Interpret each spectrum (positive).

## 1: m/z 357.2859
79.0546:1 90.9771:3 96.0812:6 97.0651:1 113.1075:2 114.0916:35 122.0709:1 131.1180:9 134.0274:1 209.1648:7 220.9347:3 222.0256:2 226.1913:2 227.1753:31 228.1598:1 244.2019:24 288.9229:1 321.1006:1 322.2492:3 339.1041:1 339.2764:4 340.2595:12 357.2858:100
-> Ion C18H37N4O3+, likely [M+H]+ of C18H36N4O3; structure open. Retention 162 s.
Peaks: 357.2858 precursor; 340.2595 C18H34N3O3+ loss of NH3; 339.2764 C18H35N4O2+ loss of H2O; 322.2492 C18H32N3O2+ loss of H2O + NH3; 244.2019 C12H26N3O2+; 227.1753 C12H23N2O2+; 226.1913 C12H24N3O+; 209.1648 C12H21N2O+; 131.1180 C6H15N2O+; 114.0916 C6H12NO+; 113.1075 C6H13N2+; 96.0812 C6H10N+
Candidates for C18H36N4O3 [M+H]+, with the chance of each: NCCCCCC(=O)NCCCCCC(=O)NCCCCCC(N)=O (in silico) (0.21); none of these (0.79)

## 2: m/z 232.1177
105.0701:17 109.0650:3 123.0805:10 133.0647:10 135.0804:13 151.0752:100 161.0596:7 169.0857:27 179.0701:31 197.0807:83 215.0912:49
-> Ion C10H18NO5+, likely [M+NH4]+ of C10H14O5; structure open. Retention 147 s.
Peaks: 215.0912 C10H15O5+ loss of NH3; 197.0807 C10H13O4+ loss of H2O + NH3; 179.0701 C10H11O3+ loss of 2 H2O + NH3; 169.0857 C9H13O3+ loss of CH5NO2; 161.0596 C10H9O2+ loss of H9NO3; 151.0752 C9H11O2+ loss of CH7NO3; 135.0804 C9H11O+ loss of CH7NO4; 133.0647 C9H9O+ loss of CH9NO4; 105.0701 C8H9+

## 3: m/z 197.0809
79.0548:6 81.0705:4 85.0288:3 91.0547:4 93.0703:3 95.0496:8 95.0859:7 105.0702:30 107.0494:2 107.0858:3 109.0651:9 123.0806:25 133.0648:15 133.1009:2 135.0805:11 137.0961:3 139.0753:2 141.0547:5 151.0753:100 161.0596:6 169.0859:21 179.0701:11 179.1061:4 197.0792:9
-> Ion formula C10H13O4+; adduct and structure open. Possibly an in-source product of scan 2. Retention 148 s.
Peaks: 197.0792 precursor; 179.0701 C10H11O3+ loss of H2O; 169.0859 C9H13O3+ loss of CO; 161.0596 C10H9O2+ loss of 2 H2O; 151.0753 C9H11O2+ loss of CH2O2; 141.0547 C7H9O3+ loss of C3H4O; 135.0805 C9H11O+ loss of CH2O3; 133.0648 C9H9O+ loss of CH2O2 + H2O; 109.0651 C7H9O+ loss of C3H4O3; 105.0702 C8H9+ loss of C2H4O4; 95.0859 C7H11+; 95.0496 C6H7O+; 91.0547 C7H7+; 79.0548 C6H7+

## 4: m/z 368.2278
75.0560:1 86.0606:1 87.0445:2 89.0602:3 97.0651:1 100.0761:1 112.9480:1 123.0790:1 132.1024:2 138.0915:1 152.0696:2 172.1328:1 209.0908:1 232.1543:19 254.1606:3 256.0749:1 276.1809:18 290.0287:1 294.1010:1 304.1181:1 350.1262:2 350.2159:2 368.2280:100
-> Ion formula probably C16H34NO8+. Another ion of the same compound would help confirm this. Retention 163 s.
Peaks: 368.2280 precursor; 276.1809 C13H26NO5+ loss of C3H8O3; 254.1606 C10H24NO6+; 232.1543 C11H22NO4+; 172.1328 C9H18NO2+; 138.0915 C8H12NO+; 132.1024 C6H14NO2+; 100.0761 C5H10NO+; 97.0651 C6H9O+; 89.0602 C4H9O2+; 87.0445 C4H7O2+; 86.0606 C4H8NO+

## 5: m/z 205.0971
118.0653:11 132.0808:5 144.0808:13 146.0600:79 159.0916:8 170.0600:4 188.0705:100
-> Neutral formula C11H12N2O2 ([M+H]+); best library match Tryptophan, SMILES NC(Cc1c[nH]c2ccccc12)C(=O)O. Could also be O=C(O)CNCc1c[nH]c2ccccc12. Belongs to Organoheterocyclic compounds > Indoles and derivatives. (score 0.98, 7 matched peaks). Retention 156 s.
Peaks: 188.0705 C11H10NO2+ loss of NH3; 170.0600 C11H8NO+ loss of H2O + NH3; 159.0916 C10H11N2+ loss of CH2O2; 146.0600 C9H8NO+ loss of C2H5NO; 144.0808 C10H10N+ loss of CH3NO2; 132.0808 C9H10N+ loss of C2H3NO2; 118.0653 C8H8N+ loss of C3H5NO2

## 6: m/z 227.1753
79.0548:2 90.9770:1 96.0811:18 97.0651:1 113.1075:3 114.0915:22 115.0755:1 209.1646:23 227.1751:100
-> Ion formula C12H23N2O2+; adduct and structure open. Retention 160 s.
Peaks: 227.1751 precursor; 209.1646 C12H21N2O+ loss of H2O; 114.0915 C6H12NO+; 113.1075 C6H13N2+; 96.0811 C6H10N+; 79.0548 C6H7+

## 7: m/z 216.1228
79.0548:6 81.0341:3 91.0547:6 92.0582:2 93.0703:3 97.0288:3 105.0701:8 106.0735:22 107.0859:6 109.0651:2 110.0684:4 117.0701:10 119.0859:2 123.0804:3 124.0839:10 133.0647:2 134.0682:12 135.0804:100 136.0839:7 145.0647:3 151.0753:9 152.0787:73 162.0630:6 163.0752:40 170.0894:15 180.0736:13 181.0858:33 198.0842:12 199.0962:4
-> Ion formula C10H18NO4+; adduct and structure open. Retention 144 s.
Peaks: 181.0858 C10H13O3+ loss of H2O + NH3; 163.0752 C10H11O2+ loss of 2 H2O + NH3; 151.0753 C9H11O2+ loss of CH7NO2; 135.0804 C9H11O+ loss of CH7NO3; 117.0701 C9H9+ loss of CH9NO4; 107.0859 C8H11+; 105.0701 C8H9+; 91.0547 C7H7+; 79.0548 C6H7+

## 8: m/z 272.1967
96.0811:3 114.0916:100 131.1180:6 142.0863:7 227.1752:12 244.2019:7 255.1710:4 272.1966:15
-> Ion formula C13H26N3O3+; adduct and structure open. Class: Carboxylic acids and derivatives. Retention 169 s.
Peaks: 272.1966 precursor; 255.1710 C13H23N2O3+ loss of NH3; 244.2019 C12H26N3O2+ loss of CO; 227.1752 C12H23N2O2+ loss of CH3NO; 142.0863 C7H12NO2+; 131.1180 C6H15N2O+; 114.0916 C6H12NO+
Candidates for C13H25N3O3 [M+H]+, with the chance of each: NC(=O)CCCCCNC(=O)CCCCCNC=O (in silico) (0.10); none of these (0.90)

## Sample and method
Source given for the study: environmental samples
Instrument: Q Exactive
This injection: method: positive mode
Project: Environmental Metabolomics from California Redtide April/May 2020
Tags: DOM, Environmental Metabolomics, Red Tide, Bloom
